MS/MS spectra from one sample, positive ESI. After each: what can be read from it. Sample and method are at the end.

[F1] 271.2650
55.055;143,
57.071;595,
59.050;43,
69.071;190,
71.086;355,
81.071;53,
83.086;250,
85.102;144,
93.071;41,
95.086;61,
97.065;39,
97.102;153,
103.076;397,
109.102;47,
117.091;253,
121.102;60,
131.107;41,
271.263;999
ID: C17H35O2+; most likely C17H34O2 as [M+H]+. No structure assigned. Class: Fatty Acyls. Retention 62.3 min.
Assigned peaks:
- 55.055 = C4H7+
- 57.071 = C4H9+
- 59.050 = C3H7O+
- 69.071 = C5H9+
- 71.086 = C5H11+
- 81.071 = C6H9+
- 83.086 = C6H11+
- 85.102 = C6H13+
- 93.071 = C7H9+
- 95.086 = C7H11+
- 97.065 = C6H9O+
- 97.102 = C7H13+
- 103.076 = C5H11O2+
- 109.102 = C8H13+
- 117.091 = C6H13O2+
- 121.102 = C9H13+
- 131.107 = C7H15O2+
- 271.263 = precursor
Structure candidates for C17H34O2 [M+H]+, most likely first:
- 38% Methyl hexadecanoate, CCCCCCCCCCCCCCCC(=O)OC
- 62% other

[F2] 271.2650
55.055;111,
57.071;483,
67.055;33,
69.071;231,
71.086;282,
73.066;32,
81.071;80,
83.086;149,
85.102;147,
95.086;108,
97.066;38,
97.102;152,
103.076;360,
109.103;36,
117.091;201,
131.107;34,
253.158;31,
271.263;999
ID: C17H35O2+; most likely C17H34O2 as [M+H]+. No structure assigned. Class: Fatty Acyls. Retention 62.3 min.
Assigned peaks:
- 55.055 = C4H7+
- 57.071 = C4H9+
- 67.055 = C5H7+
- 69.071 = C5H9+
- 71.086 = C5H11+
- 73.066 = C4H9O+
- 81.071 = C6H9+
- 83.086 = C6H11+
- 85.102 = C6H13+
- 95.086 = C7H11+
- 97.066 = C6H9O+
- 97.102 = C7H13+
- 103.076 = C5H11O2+
- 109.103 = C8H13+
- 117.091 = C6H13O2+
- 131.107 = C7H15O2+
- 271.263 = precursor
Structure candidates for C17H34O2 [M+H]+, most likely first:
- 38% Methyl hexadecanoate, CCCCCCCCCCCCCCCC(=O)OC
- 62% other

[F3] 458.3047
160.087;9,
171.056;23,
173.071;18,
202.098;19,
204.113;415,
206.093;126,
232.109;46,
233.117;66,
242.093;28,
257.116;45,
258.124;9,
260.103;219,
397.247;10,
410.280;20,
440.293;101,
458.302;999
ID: Unknown. Retention 62.4 min.

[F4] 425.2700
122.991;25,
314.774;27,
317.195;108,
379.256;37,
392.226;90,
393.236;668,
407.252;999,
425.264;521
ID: No confident match or formula. Retention 62.4 min.

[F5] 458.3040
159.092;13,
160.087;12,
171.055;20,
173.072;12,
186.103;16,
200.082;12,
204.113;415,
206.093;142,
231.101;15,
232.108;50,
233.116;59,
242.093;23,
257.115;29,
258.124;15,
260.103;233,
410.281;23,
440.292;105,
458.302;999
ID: No annotation. Retention 62.5 min.

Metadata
Sample origin: Streptomyces coelicolor
MS platform: Diones UltiMate 3000
Preparation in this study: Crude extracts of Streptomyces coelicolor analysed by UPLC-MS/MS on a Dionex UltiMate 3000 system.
Title: Streptomyces data August 2019
Repository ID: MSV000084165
